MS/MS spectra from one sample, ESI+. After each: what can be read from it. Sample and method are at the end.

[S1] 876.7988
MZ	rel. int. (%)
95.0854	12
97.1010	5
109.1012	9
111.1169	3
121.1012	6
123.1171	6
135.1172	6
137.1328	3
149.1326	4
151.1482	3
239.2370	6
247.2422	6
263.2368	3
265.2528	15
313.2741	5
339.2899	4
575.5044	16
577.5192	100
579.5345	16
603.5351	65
[M+NH4]+ of TG 52:2, C55H102O6 (rule-based lipid annotation). Only the total of carbons and double bonds is known. RT 1697 s.
Peak formulas, by exact mass: 603.5351 C39H71O4+ | 579.5345 C37H71O4+ | 577.5192 C37H69O4+ | 575.5044 C37H67O4+ | 339.2899 C21H39O3+ | 313.2741 C19H37O3+ | 265.2528 C18H33O+ | 247.2422 C18H31+ | 239.2370 C16H31O+ | 135.1172 C10H15+ | 123.1171 C9H15+ | 121.1012 C9H13+ | 109.1012 C8H13+ | 97.1010 C7H13+ | 95.0854 C7H11+

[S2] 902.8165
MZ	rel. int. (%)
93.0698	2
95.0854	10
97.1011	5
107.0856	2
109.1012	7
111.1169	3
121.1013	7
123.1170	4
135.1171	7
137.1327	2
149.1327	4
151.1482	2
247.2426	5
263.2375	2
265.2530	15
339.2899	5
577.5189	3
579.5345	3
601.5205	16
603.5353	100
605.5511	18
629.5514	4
Level 3: TG 54:3 | C57H104O6 | [M+NH4]+. Sum composition; the individual chains are not resolved. RT 1713 s.
Peak formulas, by exact mass: 629.5514 C41H73O4+ | 605.5511 C39H73O4+ | 603.5353 C39H71O4+ | 601.5205 C39H69O4+ | 339.2899 C21H39O3+ | 265.2530 C18H33O+ | 247.2426 C18H31+ | 149.1327 C11H17+ | 135.1171 C10H15+ | 121.1013 C9H13+ | 109.1012 C8H13+ | 97.1011 C7H13+ | 95.0854 C7H11+

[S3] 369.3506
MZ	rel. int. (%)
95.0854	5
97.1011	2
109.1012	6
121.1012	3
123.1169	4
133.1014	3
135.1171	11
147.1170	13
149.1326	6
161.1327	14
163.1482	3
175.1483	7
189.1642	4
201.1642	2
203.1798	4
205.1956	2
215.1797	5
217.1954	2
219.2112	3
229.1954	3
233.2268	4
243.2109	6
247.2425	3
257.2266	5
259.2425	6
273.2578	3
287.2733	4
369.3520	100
Ion formula C27H45+; adduct and structure open. Likely class: Steroids and steroid derivatives. RT 1706 s.
Peak formulas, by exact mass: 369.3520 precursor | 287.2733 C21H35+ | 273.2578 C20H33+ | 259.2425 C19H31+ | 257.2266 C19H29+ | 247.2425 C18H31+ | 243.2109 C18H27+ | 233.2268 C17H29+ | 229.1954 C17H25+ | 219.2112 C16H27+ | 217.1954 C16H25+ | 215.1797 C16H23+ | 205.1956 C15H25+ | 203.1798 C15H23+ | 201.1642 C15H21+ | 189.1642 C14H21+ | 175.1483 C13H19+ | 163.1482 C12H19+ | 161.1327 C12H17+ | 149.1326 C11H17+ | 147.1170 C11H15+ | 135.1171 C10H15+ | 133.1014 C10H13+ | 123.1169 C9H15+ | 121.1012 C9H13+ | 109.1012 C8H13+ | 97.1011 C7H13+ | 95.0854 C7H11+

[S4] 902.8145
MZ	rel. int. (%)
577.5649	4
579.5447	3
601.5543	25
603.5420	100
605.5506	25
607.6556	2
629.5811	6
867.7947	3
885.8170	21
Ion formula C57H108NO6+; adduct and structure open. Likely class: Glycerolipids. RT 1704 s.
Peak formulas, by exact mass: 885.8170 C57H107NO5+• | 605.5506 C39H73O4+ | 601.5543 C40H73O3+

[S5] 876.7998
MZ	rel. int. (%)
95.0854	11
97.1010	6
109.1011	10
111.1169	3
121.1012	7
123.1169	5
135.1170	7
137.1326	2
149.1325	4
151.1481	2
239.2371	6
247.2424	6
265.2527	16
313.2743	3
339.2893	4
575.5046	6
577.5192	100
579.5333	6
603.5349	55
Level 3: TG 52:2 | C55H102O6 | [M+NH4]+. Sum composition; the individual chains are not resolved. RT 1707 s.
Peak formulas, by exact mass: 603.5349 C39H71O4+ | 579.5333 C37H71O4+ | 577.5192 C37H69O4+ | 575.5046 C37H67O4+ | 265.2527 C18H33O+ | 247.2424 C18H31+ | 239.2371 C16H31O+ | 135.1170 C10H15+ | 123.1169 C9H15+ | 121.1012 C9H13+ | 109.1011 C8H13+ | 97.1010 C7H13+ | 95.0854 C7H11+

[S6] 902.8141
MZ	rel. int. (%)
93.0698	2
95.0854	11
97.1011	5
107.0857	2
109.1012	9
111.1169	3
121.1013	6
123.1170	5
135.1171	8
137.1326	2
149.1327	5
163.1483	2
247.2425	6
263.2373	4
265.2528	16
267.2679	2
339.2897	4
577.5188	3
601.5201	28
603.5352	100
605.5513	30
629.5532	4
[M+NH4]+ of TG 54:3, C57H104O6 (rule-based lipid annotation). Only the total of carbons and double bonds is known. RT 1693 s.
Peak formulas, by exact mass: 629.5532 C41H73O4+ | 605.5513 C39H73O4+ | 603.5352 C39H71O4+ | 601.5201 C39H69O4+ | 339.2897 C21H39O3+ | 265.2528 C18H33O+ | 263.2373 C18H31O+ | 247.2425 C18H31+ | 149.1327 C11H17+ | 135.1171 C10H15+ | 123.1170 C9H15+ | 121.1013 C9H13+ | 109.1012 C8H13+ | 97.1011 C7H13+ | 95.0854 C7H11+

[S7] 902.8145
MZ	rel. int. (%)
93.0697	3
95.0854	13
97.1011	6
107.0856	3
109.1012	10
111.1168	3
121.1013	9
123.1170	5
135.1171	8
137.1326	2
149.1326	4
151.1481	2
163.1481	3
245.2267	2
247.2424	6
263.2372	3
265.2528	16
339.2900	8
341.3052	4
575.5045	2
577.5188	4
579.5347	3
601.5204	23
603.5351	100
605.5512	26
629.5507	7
Lipid: TG 54:3 (C57H104O6, [M+NH4]+). RT 1704 s.
Peak formulas, by exact mass: 629.5507 C41H73O4+ | 605.5512 C39H73O4+ | 603.5351 C39H71O4+ | 601.5204 C39H69O4+ | 339.2900 C21H39O3+ | 265.2528 C18H33O+ | 247.2424 C18H31+ | 149.1326 C11H17+ | 135.1171 C10H15+ | 123.1170 C9H15+ | 121.1013 C9H13+ | 109.1012 C8H13+ | 97.1011 C7H13+ | 95.0854 C7H11+

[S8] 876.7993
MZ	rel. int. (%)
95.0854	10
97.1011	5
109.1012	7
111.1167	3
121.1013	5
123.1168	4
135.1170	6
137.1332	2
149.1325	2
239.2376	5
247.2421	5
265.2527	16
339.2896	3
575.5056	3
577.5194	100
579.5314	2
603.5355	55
Level 3: TG 52:2 | C55H102O6 | [M+NH4]+. Sum composition; the individual chains are not resolved. RT 1689 s.
Peak formulas, by exact mass: 603.5355 C39H71O4+ | 577.5194 C37H69O4+ | 265.2527 C18H33O+ | 247.2421 C18H31+ | 239.2376 C16H31O+ | 135.1170 C10H15+ | 121.1013 C9H13+ | 109.1012 C8H13+ | 97.1011 C7H13+ | 95.0854 C7H11+

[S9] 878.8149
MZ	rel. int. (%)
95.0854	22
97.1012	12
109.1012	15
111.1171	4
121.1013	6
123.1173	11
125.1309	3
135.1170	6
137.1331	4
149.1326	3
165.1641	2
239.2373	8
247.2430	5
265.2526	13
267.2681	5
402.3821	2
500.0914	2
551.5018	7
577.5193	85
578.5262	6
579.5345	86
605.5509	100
triacylglycerol; TG 52:1; C55H104O6; [M+NH4]+. RT 1716 s.
Peak formulas, by exact mass: 605.5509 C39H73O4+ | 579.5345 C37H71O4+ | 577.5193 C37H69O4+ | 551.5018 C35H67O4+ | 267.2681 C18H35O+ | 265.2526 C18H33O+ | 247.2430 C18H31+ | 239.2373 C16H31O+ | 135.1170 C10H15+ | 123.1173 C9H15+ | 121.1013 C9H13+ | 111.1171 C8H15+ | 109.1012 C8H13+ | 97.1012 C7H13+ | 95.0854 C7H11+

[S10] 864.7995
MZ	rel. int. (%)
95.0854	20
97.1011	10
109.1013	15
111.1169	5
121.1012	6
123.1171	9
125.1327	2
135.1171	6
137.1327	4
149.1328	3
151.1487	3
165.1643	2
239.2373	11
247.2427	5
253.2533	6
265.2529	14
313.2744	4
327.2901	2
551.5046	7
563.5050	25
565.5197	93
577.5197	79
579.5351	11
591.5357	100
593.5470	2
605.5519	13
Level 3: TG 51:1 | C54H102O6 | [M+NH4]+. RT 1707 s.
Peak formulas, by exact mass: 605.5519 C39H73O4+ | 591.5357 C38H71O4+ | 579.5351 C37H71O4+ | 577.5197 C37H69O4+ | 565.5197 C36H69O4+ | 563.5050 C36H67O4+ | 551.5046 C35H67O4+ | 265.2529 C18H33O+ | 253.2533 C17H33O+ | 247.2427 C18H31+ | 239.2373 C16H31O+ | 137.1327 C10H17+ | 135.1171 C10H15+ | 123.1171 C9H15+ | 121.1012 C9H13+ | 111.1169 C8H15+ | 109.1013 C8H13+ | 97.1011 C7H13+ | 95.0854 C7H11+

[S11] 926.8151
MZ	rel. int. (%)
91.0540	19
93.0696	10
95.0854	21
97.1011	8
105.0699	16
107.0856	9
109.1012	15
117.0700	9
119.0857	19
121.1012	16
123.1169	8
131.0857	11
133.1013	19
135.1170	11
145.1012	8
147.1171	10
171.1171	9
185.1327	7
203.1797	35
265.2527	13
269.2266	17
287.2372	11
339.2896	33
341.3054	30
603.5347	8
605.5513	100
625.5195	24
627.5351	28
Level 3: TG 56:5 | C59H104O6 | [M+NH4]+. Sum composition; the individual chains are not resolved. RT 1683 s.
Peak formulas, by exact mass: 627.5351 C41H71O4+ | 625.5195 C41H69O4+ | 605.5513 C39H73O4+ | 603.5347 C39H71O4+ | 341.3054 C21H41O3+ | 339.2896 C21H39O3+ | 287.2372 C20H31O+ | 269.2266 C20H29+ | 265.2527 C18H33O+ | 203.1797 C15H23+ | 185.1327 C14H17+ | 171.1171 C13H15+ | 147.1171 C11H15+ | 145.1012 C11H13+ | 135.1170 C10H15+ | 133.1013 C10H13+ | 131.0857 C10H11+ | 123.1169 C9H15+ | 121.1012 C9H13+ | 119.0857 C9H11+ | 117.0700 C9H9+ | 109.1012 C8H13+ | 107.0856 C8H11+ | 105.0699 C8H9+ | 97.1011 C7H13+ | 95.0854 C7H11+ | 93.0696 C7H9+ | 91.0540 C7H7+

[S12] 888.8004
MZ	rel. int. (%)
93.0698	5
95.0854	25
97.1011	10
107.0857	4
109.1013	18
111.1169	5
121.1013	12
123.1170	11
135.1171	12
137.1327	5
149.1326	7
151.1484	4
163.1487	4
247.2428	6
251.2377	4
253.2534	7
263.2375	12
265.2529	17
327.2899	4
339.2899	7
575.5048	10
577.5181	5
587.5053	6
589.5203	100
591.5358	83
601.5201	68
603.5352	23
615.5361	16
triacylglycerol; TG 53:3; C56H102O6; [M+NH4]+. RT 1681 s.
Peak formulas, by exact mass: 615.5361 C40H71O4+ | 603.5352 C39H71O4+ | 601.5201 C39H69O4+ | 591.5358 C38H71O4+ | 589.5203 C38H69O4+ | 587.5053 C38H67O4+ | 577.5181 C37H69O4+ | 575.5048 C37H67O4+ | 339.2899 C21H39O3+ | 265.2529 C18H33O+ | 263.2375 C18H31O+ | 253.2534 C17H33O+ | 247.2428 C18H31+ | 163.1487 C12H19+ | 149.1326 C11H17+ | 137.1327 C10H17+ | 135.1171 C10H15+ | 123.1170 C9H15+ | 121.1013 C9H13+ | 111.1169 C8H15+ | 109.1013 C8H13+ | 107.0857 C8H11+ | 97.1011 C7H13+ | 95.0854 C7H11+ | 93.0698 C7H9+

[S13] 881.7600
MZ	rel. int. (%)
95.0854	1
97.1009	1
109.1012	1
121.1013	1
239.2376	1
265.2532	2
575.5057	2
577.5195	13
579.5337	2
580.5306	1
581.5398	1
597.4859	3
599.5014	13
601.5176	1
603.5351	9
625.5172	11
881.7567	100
Ion C55H102NaO6+, likely [M+Na]+ of C55H102O6; structure open. Likely class: Glycerolipids. RT 1696 s.
Peak formulas, by exact mass: 881.7567 precursor | 625.5172 C39H70NaO4+ | 597.4859 C37H66NaO4+ | 575.5057 C37H67O4+ | 265.2532 C18H33O+ | 239.2376 C16H31O+ | 121.1013 C9H13+ | 109.1012 C8H13+ | 97.1009 C7H13+ | 95.0854 C7H11+

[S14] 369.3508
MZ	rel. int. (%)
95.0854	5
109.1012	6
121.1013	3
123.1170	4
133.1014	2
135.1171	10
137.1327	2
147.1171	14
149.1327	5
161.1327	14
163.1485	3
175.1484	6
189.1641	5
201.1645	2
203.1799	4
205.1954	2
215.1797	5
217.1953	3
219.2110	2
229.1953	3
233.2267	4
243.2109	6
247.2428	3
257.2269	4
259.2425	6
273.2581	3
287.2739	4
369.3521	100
Ion formula C27H45+; adduct and structure open. Likely class: Steroids and steroid derivatives. RT 1715 s.
Peak formulas, by exact mass: 369.3521 precursor | 287.2739 C21H35+ | 273.2581 C20H33+ | 259.2425 C19H31+ | 257.2269 C19H29+ | 247.2428 C18H31+ | 243.2109 C18H27+ | 233.2267 C17H29+ | 229.1953 C17H25+ | 219.2110 C16H27+ | 217.1953 C16H25+ | 215.1797 C16H23+ | 205.1954 C15H25+ | 203.1799 C15H23+ | 201.1645 C15H21+ | 189.1641 C14H21+ | 175.1484 C13H19+ | 163.1485 C12H19+ | 161.1327 C12H17+ | 149.1327 C11H17+ | 147.1171 C11H15+ | 137.1327 C10H17+ | 135.1171 C10H15+ | 133.1014 C10H13+ | 123.1170 C9H15+ | 121.1013 C9H13+ | 109.1012 C8H13+ | 95.0854 C7H11+

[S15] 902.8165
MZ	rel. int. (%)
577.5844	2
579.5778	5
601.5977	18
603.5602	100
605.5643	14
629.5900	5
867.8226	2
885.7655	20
Ion formula C57H108NO6+; adduct and structure open. RT 1713 s.
Peak formulas, by exact mass: 629.5900 C42H77O3+ | 603.5602 C39H73NO3+•

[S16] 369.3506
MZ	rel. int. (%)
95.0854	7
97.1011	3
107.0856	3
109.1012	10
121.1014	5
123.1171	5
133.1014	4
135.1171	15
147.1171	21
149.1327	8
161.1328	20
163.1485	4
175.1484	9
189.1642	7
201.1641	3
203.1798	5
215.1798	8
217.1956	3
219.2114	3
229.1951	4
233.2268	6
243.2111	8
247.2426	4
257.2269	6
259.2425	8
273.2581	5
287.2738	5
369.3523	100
Ion formula C27H45+; adduct and structure open. RT 1689 s.
Peak formulas, by exact mass: 369.3523 precursor | 287.2738 C21H35+ | 273.2581 C20H33+ | 259.2425 C19H31+ | 257.2269 C19H29+ | 247.2426 C18H31+ | 243.2111 C18H27+ | 233.2268 C17H29+ | 229.1951 C17H25+ | 219.2114 C16H27+ | 217.1956 C16H25+ | 215.1798 C16H23+ | 203.1798 C15H23+ | 201.1641 C15H21+ | 189.1642 C14H21+ | 175.1484 C13H19+ | 163.1485 C12H19+ | 161.1328 C12H17+ | 149.1327 C11H17+ | 147.1171 C11H15+ | 135.1171 C10H15+ | 133.1014 C10H13+ | 123.1171 C9H15+ | 121.1014 C9H13+ | 109.1012 C8H13+ | 107.0856 C8H11+ | 97.1011 C7H13+ | 95.0854 C7H11+

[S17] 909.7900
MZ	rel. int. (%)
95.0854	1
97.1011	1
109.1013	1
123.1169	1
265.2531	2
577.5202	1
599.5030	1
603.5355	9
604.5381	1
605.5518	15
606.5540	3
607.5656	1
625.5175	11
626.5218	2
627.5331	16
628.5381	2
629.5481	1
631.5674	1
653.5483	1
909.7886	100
Ion C57H106NaO6+, likely [M+Na]+ of C57H106O6; structure open. Likely class: Glycerolipids. RT 1722 s.
Peak formulas, by exact mass: 909.7886 precursor | 653.5483 C41H74NaO4+ | 631.5674 C41H75O4+ | 625.5175 C39H70NaO4+ | 605.5518 C39H73O4+ | 577.5202 C37H69O4+ | 265.2531 C18H33O+ | 109.1013 C8H13+ | 95.0854 C7H11+

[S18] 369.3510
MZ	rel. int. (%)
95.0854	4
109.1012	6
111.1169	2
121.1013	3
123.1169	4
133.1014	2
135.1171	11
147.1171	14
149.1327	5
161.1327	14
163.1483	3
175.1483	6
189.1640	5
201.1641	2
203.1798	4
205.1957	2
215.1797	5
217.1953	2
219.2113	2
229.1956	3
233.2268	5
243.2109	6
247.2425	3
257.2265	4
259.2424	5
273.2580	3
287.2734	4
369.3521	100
Ion formula C27H45+; adduct and structure open. RT 1679 s.
Peak formulas, by exact mass: 369.3521 precursor | 287.2734 C21H35+ | 273.2580 C20H33+ | 259.2424 C19H31+ | 257.2265 C19H29+ | 247.2425 C18H31+ | 243.2109 C18H27+ | 233.2268 C17H29+ | 229.1956 C17H25+ | 219.2113 C16H27+ | 217.1953 C16H25+ | 215.1797 C16H23+ | 205.1957 C15H25+ | 203.1798 C15H23+ | 201.1641 C15H21+ | 189.1640 C14H21+ | 175.1483 C13H19+ | 163.1483 C12H19+ | 161.1327 C12H17+ | 149.1327 C11H17+ | 147.1171 C11H15+ | 135.1171 C10H15+ | 133.1014 C10H13+ | 123.1169 C9H15+ | 121.1013 C9H13+ | 111.1169 C8H15+ | 109.1012 C8H13+ | 95.0854 C7H11+

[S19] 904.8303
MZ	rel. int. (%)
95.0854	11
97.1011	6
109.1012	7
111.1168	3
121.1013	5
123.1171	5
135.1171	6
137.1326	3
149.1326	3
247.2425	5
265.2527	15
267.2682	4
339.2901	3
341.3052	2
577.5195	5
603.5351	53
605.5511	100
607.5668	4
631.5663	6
Level 3: TG 54:2 | C57H106O6 | [M+NH4]+. Only the total of carbons and double bonds is known. RT 1721 s.
Peak formulas, by exact mass: 631.5663 C41H75O4+ | 607.5668 C39H75O4+ | 605.5511 C39H73O4+ | 603.5351 C39H71O4+ | 577.5195 C37H69O4+ | 267.2682 C18H35O+ | 265.2527 C18H33O+ | 247.2425 C18H31+ | 135.1171 C10H15+ | 123.1171 C9H15+ | 121.1013 C9H13+ | 109.1012 C8H13+ | 97.1011 C7H13+ | 95.0854 C7H11+

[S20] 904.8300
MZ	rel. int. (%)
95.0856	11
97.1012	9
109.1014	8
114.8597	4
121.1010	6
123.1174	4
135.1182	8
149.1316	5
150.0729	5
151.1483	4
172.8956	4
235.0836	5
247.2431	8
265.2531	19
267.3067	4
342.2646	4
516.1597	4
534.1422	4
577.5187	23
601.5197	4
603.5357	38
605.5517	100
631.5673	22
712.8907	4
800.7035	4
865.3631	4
Level 3: TG 54:2 | C57H106O6 | [M+NH4]+. Sum composition; the individual chains are not resolved. RT 1713 s.
Peak formulas, by exact mass: 631.5673 C41H75O4+ | 605.5517 C39H73O4+ | 603.5357 C39H71O4+ | 577.5187 C37H69O4+ | 265.2531 C18H33O+ | 247.2431 C18H31+ | 151.1483 C11H19+ | 123.1174 C9H15+ | 121.1010 C9H13+ | 109.1014 C8H13+ | 97.1012 C7H13+ | 95.0856 C7H11+

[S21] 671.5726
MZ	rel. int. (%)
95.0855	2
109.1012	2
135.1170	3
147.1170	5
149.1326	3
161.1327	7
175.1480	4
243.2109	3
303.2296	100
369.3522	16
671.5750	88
Tentative: CE 18:2 (C45H76O2, [M+Na]+). RT 1702 s.
Peak formulas, by exact mass: 671.5750 precursor | 369.3522 C27H45+ | 303.2296 C18H32NaO2+ | 161.1327 C12H17+

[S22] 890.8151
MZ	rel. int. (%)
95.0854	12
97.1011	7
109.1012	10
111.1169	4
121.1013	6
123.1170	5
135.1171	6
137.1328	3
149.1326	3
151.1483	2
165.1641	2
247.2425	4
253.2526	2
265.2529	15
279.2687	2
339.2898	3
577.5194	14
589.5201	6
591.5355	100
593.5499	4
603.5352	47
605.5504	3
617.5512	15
Lipid: TG 53:2 (C56H104O6, [M+NH4]+). Only the total of carbons and double bonds is known. RT 1699 s.
Peak formulas, by exact mass: 617.5512 C40H73O4+ | 603.5352 C39H71O4+ | 591.5355 C38H71O4+ | 589.5201 C38H69O4+ | 577.5194 C37H69O4+ | 265.2529 C18H33O+ | 247.2425 C18H31+ | 135.1171 C10H15+ | 123.1170 C9H15+ | 121.1013 C9H13+ | 109.1012 C8H13+ | 97.1011 C7H13+ | 95.0854 C7H11+

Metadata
Instrument: LTQ Velos ETD
Study design: Plasma lipidomics (LC-MS/MS) and metabolomics of patients with undiagnosed diseases and their family members, compared with a reference population of healthy individuals. Runs include blanks and NIST plasma and pooled QC samples across batches.
This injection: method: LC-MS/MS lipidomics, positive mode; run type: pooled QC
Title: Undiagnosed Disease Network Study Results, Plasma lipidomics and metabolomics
